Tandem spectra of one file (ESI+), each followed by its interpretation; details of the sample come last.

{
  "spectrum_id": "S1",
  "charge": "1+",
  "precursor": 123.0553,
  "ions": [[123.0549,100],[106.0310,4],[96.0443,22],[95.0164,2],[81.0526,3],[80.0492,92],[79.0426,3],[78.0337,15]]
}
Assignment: C6H6N2O, seen as [M+H]+; assigned to Nicotinamide, NC(=O)c1cccnc1. Likely class: Pyridines and derivatives. (p = 0.90). RT = 188 s.
Ranked candidates for C6H6N2O [M+H]+: 90% Nicotinamide, NC(=O)c1cccnc1; 10% not listed
Peak formulas, by exact mass: m/z 78.0337 C5H4N+ (loss of CH3NO); m/z 80.0492 C5H6N+ (loss of HNCO); m/z 96.0443 C5H6NO+ (loss of HCN); m/z 123.0549 C6H7N2O+ precursor

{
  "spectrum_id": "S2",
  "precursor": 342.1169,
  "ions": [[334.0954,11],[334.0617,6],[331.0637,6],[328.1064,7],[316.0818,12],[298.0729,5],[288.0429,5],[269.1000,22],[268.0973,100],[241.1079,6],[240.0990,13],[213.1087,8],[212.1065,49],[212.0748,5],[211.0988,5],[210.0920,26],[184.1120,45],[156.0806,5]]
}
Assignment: No confident match or formula. RT = 189 s

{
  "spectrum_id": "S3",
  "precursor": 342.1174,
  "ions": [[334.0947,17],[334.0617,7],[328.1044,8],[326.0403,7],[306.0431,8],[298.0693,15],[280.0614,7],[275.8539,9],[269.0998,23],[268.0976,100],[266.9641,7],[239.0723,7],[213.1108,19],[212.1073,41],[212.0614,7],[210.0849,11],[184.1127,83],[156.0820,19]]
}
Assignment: No annotation. RT = 191 s

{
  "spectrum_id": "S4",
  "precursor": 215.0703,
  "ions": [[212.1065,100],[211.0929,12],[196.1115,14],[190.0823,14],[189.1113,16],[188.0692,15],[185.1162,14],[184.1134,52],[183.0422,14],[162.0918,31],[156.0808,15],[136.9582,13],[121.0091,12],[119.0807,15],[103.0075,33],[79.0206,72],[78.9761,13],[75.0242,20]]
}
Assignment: Not annotated. RT = 191 s

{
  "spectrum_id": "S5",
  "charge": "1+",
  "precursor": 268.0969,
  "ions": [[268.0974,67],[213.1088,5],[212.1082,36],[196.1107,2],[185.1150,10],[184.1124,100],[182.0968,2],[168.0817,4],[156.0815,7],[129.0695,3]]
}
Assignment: The ion is C16H14NO3+. Likely class: Coumarins and derivatives. (p = 0.99). RT = 192 s.
Peak formulas, by exact mass: m/z 156.0815 C11H10N+; m/z 168.0817 C12H10N+; m/z 184.1124 C13H14N+ (loss of C3O3); m/z 212.1082 C14H14NO+ (loss of C2O2); m/z 268.0974 C16H14NO3+ precursor

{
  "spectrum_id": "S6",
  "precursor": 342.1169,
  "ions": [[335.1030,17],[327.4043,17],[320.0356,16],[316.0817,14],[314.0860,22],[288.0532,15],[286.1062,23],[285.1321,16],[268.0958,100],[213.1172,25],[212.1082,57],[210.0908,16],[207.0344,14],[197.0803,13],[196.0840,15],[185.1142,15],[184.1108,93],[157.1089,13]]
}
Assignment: No annotation. RT = 192 s

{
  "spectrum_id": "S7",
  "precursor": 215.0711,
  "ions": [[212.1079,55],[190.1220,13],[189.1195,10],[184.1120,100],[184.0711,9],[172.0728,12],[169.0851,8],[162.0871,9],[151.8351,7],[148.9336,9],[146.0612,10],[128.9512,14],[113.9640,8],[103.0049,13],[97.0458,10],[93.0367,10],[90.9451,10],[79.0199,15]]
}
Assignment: Not annotated. RT = 193 s

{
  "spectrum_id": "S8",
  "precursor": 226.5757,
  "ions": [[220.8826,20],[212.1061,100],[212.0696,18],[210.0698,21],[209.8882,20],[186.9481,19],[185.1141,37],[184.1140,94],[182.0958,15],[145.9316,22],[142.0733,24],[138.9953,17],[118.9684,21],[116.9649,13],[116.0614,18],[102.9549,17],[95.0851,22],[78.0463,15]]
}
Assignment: No confident match or formula. RT = 193 s

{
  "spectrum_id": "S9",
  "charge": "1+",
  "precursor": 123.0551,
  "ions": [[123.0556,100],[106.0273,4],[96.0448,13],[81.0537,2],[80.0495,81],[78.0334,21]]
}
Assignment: C6H6N2O, seen as [M+H]+; assigned to Nicotinamide, NC(=O)c1cccnc1. Likely class: Pyridines and derivatives. (p = 0.91). RT = 199 s.
Ranked candidates for C6H6N2O [M+H]+: 91% Nicotinamide, NC(=O)c1cccnc1; 9% not listed
Peak formulas, by exact mass: m/z 78.0334 C5H4N+ (loss of CH3NO); m/z 80.0495 C5H6N+ (loss of HNCO); m/z 96.0448 C5H6NO+ (loss of HCN); m/z 106.0273 C6H4NO+ (loss of NH3); m/z 123.0556 C6H7N2O+ precursor

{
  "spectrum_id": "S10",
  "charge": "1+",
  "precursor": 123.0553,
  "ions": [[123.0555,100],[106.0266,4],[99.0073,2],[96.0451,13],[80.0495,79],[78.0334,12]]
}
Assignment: C6H6N2O, seen as [M+H]+; assigned to Nicotinamide, NC(=O)c1cccnc1. Likely class: Pyridines and derivatives. (p = 0.90). RT = 200 s.
Ranked candidates for C6H6N2O [M+H]+: 90% Nicotinamide, NC(=O)c1cccnc1; 10% not listed
Peak formulas, by exact mass: m/z 78.0334 C5H4N+ (loss of CH3NO); m/z 80.0495 C5H6N+ (loss of HNCO); m/z 96.0451 C5H6NO+ (loss of HCN); m/z 123.0555 C6H7N2O+ precursor

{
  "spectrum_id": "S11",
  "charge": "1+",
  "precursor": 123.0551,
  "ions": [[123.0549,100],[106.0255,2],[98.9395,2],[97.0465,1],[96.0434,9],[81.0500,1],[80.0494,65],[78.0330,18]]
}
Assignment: C6H6N2O, seen as [M+H]+; assigned to Nicotinamide, NC(=O)c1cccnc1. Likely class: Pyridines and derivatives. (p = 0.90). RT = 202 s.
Ranked candidates for C6H6N2O [M+H]+: 90% Nicotinamide, NC(=O)c1cccnc1; 10% not listed
Peak formulas, by exact mass: m/z 78.0330 C5H4N+ (loss of CH3NO); m/z 80.0494 C5H6N+ (loss of HNCO); m/z 96.0434 C5H6NO+ (loss of HCN); m/z 123.0549 C6H7N2O+ precursor

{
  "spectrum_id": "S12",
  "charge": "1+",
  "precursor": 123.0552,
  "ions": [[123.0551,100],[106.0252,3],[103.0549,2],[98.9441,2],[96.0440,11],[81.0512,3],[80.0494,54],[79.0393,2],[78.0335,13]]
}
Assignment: C6H6N2O, seen as [M+H]+; assigned to Nicotinamide, NC(=O)c1cccnc1. Likely class: Pyridines and derivatives. (p = 0.90). RT = 203 s.
Ranked candidates for C6H6N2O [M+H]+: 90% Nicotinamide, NC(=O)c1cccnc1; 10% not listed
Peak formulas, by exact mass: m/z 78.0335 C5H4N+ (loss of CH3NO); m/z 80.0494 C5H6N+ (loss of HNCO); m/z 96.0440 C5H6NO+ (loss of HCN); m/z 123.0551 C6H7N2O+ precursor

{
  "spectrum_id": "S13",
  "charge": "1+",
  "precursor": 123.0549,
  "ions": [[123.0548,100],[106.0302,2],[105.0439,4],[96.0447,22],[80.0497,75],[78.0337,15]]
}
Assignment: C6H6N2O, seen as [M+H]+; assigned to Nicotinamide, NC(=O)c1cccnc1. Likely class: Pyridines and derivatives. (p = 0.90). RT = 204 s.
Ranked candidates for C6H6N2O [M+H]+: 90% Nicotinamide, NC(=O)c1cccnc1; 10% not listed
Peak formulas, by exact mass: m/z 78.0337 C5H4N+ (loss of CH3NO); m/z 80.0497 C5H6N+ (loss of HNCO); m/z 96.0447 C5H6NO+ (loss of HCN); m/z 105.0439 C6H5N2+ (loss of H2O); m/z 123.0548 C6H7N2O+ precursor

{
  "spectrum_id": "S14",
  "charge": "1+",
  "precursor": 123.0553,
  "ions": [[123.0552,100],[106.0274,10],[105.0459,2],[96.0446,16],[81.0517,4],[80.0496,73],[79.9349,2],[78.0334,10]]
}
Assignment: C6H6N2O, seen as [M+H]+; assigned to Nicotinamide, NC(=O)c1cccnc1. Likely class: Pyridines and derivatives. (p = 0.91). RT = 206 s.
Ranked candidates for C6H6N2O [M+H]+: 91% Nicotinamide, NC(=O)c1cccnc1; 9% not listed
Peak formulas, by exact mass: m/z 78.0334 C5H4N+ (loss of CH3NO); m/z 80.0496 C5H6N+ (loss of HNCO); m/z 96.0446 C5H6NO+ (loss of HCN); m/z 106.0274 C6H4NO+ (loss of NH3); m/z 123.0552 C6H7N2O+ precursor

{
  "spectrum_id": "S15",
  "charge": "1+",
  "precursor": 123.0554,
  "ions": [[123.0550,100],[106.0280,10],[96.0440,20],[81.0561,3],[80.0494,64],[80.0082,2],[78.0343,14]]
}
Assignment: C6H6N2O, seen as [M+H]+; assigned to Nicotinamide, NC(=O)c1cccnc1. Likely class: Pyridines and derivatives. (p = 0.91). RT = 208 s.
Ranked candidates for C6H6N2O [M+H]+: 91% Nicotinamide, NC(=O)c1cccnc1; 9% not listed
Peak formulas, by exact mass: m/z 78.0343 C5H4N+ (loss of CH3NO); m/z 80.0494 C5H6N+ (loss of HNCO); m/z 96.0440 C5H6NO+ (loss of HCN); m/z 106.0280 C6H4NO+ (loss of NH3); m/z 123.0550 C6H7N2O+ precursor

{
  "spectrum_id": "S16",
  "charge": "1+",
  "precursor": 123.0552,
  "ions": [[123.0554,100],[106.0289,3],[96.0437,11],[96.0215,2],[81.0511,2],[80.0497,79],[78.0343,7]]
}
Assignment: C6H6N2O, seen as [M+H]+; assigned to Nicotinamide, NC(=O)c1cccnc1. Likely class: Pyridines and derivatives. (p = 0.90). RT = 214 s.
Ranked candidates for C6H6N2O [M+H]+: 90% Nicotinamide, NC(=O)c1cccnc1; 10% not listed
Peak formulas, by exact mass: m/z 78.0343 C5H4N+ (loss of CH3NO); m/z 80.0497 C5H6N+ (loss of HNCO); m/z 96.0437 C5H6NO+ (loss of HCN); m/z 123.0554 C6H7N2O+ precursor

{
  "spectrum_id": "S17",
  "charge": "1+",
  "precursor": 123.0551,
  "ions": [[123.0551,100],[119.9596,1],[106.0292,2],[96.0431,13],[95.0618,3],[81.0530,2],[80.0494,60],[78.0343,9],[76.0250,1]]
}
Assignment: C6H6N2O, seen as [M+H]+; assigned to Nicotinamide, NC(=O)c1cccnc1. Likely class: Pyridines and derivatives. (p = 0.90). RT = 215 s.
Ranked candidates for C6H6N2O [M+H]+: 90% Nicotinamide, NC(=O)c1cccnc1; 10% not listed
Peak formulas, by exact mass: m/z 78.0343 C5H4N+ (loss of CH3NO); m/z 80.0494 C5H6N+ (loss of HNCO); m/z 95.0618 C5H7N2+ (loss of CO); m/z 96.0431 C5H6NO+ (loss of HCN); m/z 123.0551 C6H7N2O+ precursor

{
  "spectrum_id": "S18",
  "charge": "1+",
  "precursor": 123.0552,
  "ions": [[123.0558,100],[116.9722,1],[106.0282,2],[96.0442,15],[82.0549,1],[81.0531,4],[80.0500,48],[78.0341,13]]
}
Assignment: C6H6N2O, seen as [M+H]+; assigned to Nicotinamide, NC(=O)c1cccnc1. Likely class: Pyridines and derivatives. (p = 0.91). RT = 215 s.
Ranked candidates for C6H6N2O [M+H]+: 91% Nicotinamide, NC(=O)c1cccnc1; 9% not listed
Peak formulas, by exact mass: m/z 78.0341 C5H4N+ (loss of CH3NO); m/z 80.0500 C5H6N+ (loss of HNCO); m/z 96.0442 C5H6NO+ (loss of HCN); m/z 123.0558 C6H7N2O+ precursor

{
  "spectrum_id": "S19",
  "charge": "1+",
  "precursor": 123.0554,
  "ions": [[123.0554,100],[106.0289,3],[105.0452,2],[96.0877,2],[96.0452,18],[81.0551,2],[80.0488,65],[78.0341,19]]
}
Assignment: C6H6N2O, seen as [M+H]+; assigned to Nicotinamide, NC(=O)c1cccnc1. Likely class: Pyridines and derivatives. (p = 0.90). RT = 219 s.
Ranked candidates for C6H6N2O [M+H]+: 90% Nicotinamide, NC(=O)c1cccnc1; 10% not listed
Peak formulas, by exact mass: m/z 78.0341 C5H4N+ (loss of CH3NO); m/z 80.0488 C5H6N+ (loss of HNCO); m/z 96.0452 C5H6NO+ (loss of HCN); m/z 106.0289 C6H4NO+ (loss of NH3); m/z 123.0554 C6H7N2O+ precursor

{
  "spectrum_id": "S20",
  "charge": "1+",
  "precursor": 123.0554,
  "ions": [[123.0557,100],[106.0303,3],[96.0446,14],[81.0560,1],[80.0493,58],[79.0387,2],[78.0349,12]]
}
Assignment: C6H6N2O, seen as [M+H]+; assigned to Nicotinamide, NC(=O)c1cccnc1. Likely class: Pyridines and derivatives. (p = 0.91). RT = 219 s.
Ranked candidates for C6H6N2O [M+H]+: 91% Nicotinamide, NC(=O)c1cccnc1; 9% not listed
Peak formulas, by exact mass: m/z 78.0349 C5H4N+ (loss of CH3NO); m/z 80.0493 C5H6N+ (loss of HNCO); m/z 96.0446 C5H6NO+ (loss of HCN); m/z 106.0303 C6H4NO+ (loss of NH3); m/z 123.0557 C6H7N2O+ precursor

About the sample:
Instrument: maXis
Study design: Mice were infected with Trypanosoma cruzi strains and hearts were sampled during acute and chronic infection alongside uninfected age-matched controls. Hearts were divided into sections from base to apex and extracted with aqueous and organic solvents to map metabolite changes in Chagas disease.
Run type: blank
Study: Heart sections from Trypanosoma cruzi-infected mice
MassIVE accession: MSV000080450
